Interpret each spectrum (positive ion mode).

{"Spectrum": "F1", "SelectedIonMz": 151.0964, "Z": "1+", "mass": [89.060, 113.964, 79.018, 90.009, 148.190], "RelativeIntensity": [999, 188, 175, 43, 35], "ann": ["C4H9O2+", "", "", "", ""]}
C6H15O4+; most likely C6H14O4 as [M+H]+. No structure assigned. tR 220 s.
Chance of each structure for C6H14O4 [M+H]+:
Triethylene glycol, OCCOCCOCCO, p=49%
not listed, p=51%

{"Spectrum": "F2", "SelectedIonMz": 151.0964, "Z": "1+", "mass": [89.060, 113.964, 70.013, 79.018], "RelativeIntensity": [999, 284, 104, 69], "ann": ["C4H9O2+", "", "", ""]}
C6H15O4+; most likely C6H14O4 as [M+H]+. No structure assigned. tR 240 s.
Chance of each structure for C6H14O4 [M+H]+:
Triethylene glycol, OCCOCCOCCO, p=49%
not listed, p=51%

{"Spectrum": "F3", "SelectedIonMz": 116.0705, "Z": "1+", "mass": [70.065, 73.076, 116.071, 56.050, 59.061, 74.097, 104.853, 74.060, 81.117], "RelativeIntensity": [999, 291, 117, 93, 91, 78, 63, 52, 48], "ann": ["C4H8N+ pyrrolinium (proline/pyrrolidine immonium)", "", "precursor", "C3H6N+", "", "", "", "C3H8NO+", ""]}
C5H9NO2, seen as [M+H]+; assigned to Proline, O=C(O)C1CCCN1. tR 487 s.
Chance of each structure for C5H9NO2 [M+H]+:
Proline, O=C(O)C1CCCN1, p=91%
not listed, p=9%

{"Spectrum": "F4", "SelectedIonMz": 127.0864, "Z": "1+", "mass": [127.086, 59.061, 85.076, 86.097, 85.040, 69.034, 68.050, 82.065, 70.066, 86.060, 99.092, 87.055, 109.114, 58.066], "RelativeIntensity": [999, 967, 844, 396, 383, 333, 297, 145, 130, 122, 115, 91, 67, 64], "ann": ["precursor", "C2H7N2+", "C4H9N2+", "", "C3H5N2O+", "C4H5O+", "C4H6N+", "C5H8N+", "C4H8N+", "C4H8NO+", "C5H11N2+", "C3H7N2O+", "", "C3H8N+"]}
C6H11N2O+; most likely C6H10N2O as [M+H]+. No structure assigned. tR 491 s.
Chance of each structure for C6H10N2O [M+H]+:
2,4-dimethyl-4,5-dihydro-1H-pyrimidin-6-one, CC1=NC(C)CC(=O)N1, p=45%
2-methyl-1,4,5,6-tetrahydro-1,3-diazepin-7-one, CC1=NCCCC(=O)N1, p=6%
not listed, p=49%

{"Spectrum": "F5", "SelectedIonMz": 165.1134, "Z": "1+", "mass": [148.087, 124.087, 107.060, 165.114, 83.061, 125.083, 125.071, 120.081, 82.014, 59.061, 148.062, 61.944], "RelativeIntensity": [999, 911, 659, 557, 303, 112, 90, 79, 73, 72, 52, 50], "ann": ["C8H10N3+", "C6H10N3+", "C6H7N2+", "precursor", "C4H7N2+", "C5H9N4+", "", "", "", "C2H7N2+", "", ""]}
The ion is C8H13N4+. tR 493 s.

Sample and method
Source given for the study: environmental samples
Acquired on: Q Exactive
Preparation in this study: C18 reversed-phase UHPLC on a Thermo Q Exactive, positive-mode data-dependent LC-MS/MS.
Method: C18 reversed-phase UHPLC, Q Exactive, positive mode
Study: EMP 500 Metabolomics
Tags: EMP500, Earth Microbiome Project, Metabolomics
